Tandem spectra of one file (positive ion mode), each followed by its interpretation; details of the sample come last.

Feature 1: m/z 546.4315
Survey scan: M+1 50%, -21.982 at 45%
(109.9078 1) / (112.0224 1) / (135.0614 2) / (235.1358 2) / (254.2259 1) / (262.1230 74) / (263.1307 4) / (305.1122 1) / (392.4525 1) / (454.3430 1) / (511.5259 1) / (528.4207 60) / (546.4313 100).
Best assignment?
Level 4: C37H56NO2+. Retention 6.3 min. Collision energy 35.
Peak formulas, by exact mass: 546.4313 = precursor | 528.4207 = C37H54NO+ loss of H2O | 262.1230 = C18H16NO+

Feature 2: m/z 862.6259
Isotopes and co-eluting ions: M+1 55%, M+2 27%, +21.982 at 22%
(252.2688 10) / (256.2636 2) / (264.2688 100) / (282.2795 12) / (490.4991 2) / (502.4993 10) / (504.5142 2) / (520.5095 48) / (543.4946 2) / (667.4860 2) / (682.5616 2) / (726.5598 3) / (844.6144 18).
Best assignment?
Hex2Cer 18:1;O2/16:0, C46H87NO13, [M+H]+ (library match). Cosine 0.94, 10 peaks. Retention 6.4 min. Collision energy 35.
Peak formulas, by exact mass: 844.6144 = C46H86NO12+ loss of H2O | 682.5616 = C40H76NO7+ | 520.5095 = C34H66NO2+ | 504.5142 = C34H66NO+ | 502.4993 = C34H64NO+ | 490.4991 = C33H64NO+ | 282.2795 = C18H36NO+ | 264.2688 = C18H34N+ | 256.2636 = C16H34NO+ | 252.2688 = C17H34N+

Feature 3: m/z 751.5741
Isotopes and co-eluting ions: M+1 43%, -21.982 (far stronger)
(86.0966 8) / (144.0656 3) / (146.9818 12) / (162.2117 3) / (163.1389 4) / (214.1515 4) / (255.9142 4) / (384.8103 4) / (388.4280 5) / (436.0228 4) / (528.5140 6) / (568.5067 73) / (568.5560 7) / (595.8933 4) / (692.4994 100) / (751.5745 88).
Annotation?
[M+Na]+ of SM 36:2;O2, C41H81N2O6P. Estimated probability 0.98. Retention 6.6 min. Collision energy 35.
Peak formulas, by exact mass: 751.5745 = precursor | 692.4994 = C38H72NNaO6P+ loss of C3H9N | 568.5067 = C36H67NNaO2+ | 528.5140 = C36H66NO+ | 146.9818 = C2H5NaO4P+ | 86.0966 = C5H12N+

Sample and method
Organism or sample type: Homo sapiens
Instrument: Obitrap ID-X Tribrid
Study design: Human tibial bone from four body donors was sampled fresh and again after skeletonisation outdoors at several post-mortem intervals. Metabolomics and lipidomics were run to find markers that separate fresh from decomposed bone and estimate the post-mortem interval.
Run details: decomposition stage: Fresh; material: tibial bone; method: reversed-phase C18, positive ESI, lipidomics; time: 2-10 days (fresh, pre-placement); clinical group: deceased body donor
Project: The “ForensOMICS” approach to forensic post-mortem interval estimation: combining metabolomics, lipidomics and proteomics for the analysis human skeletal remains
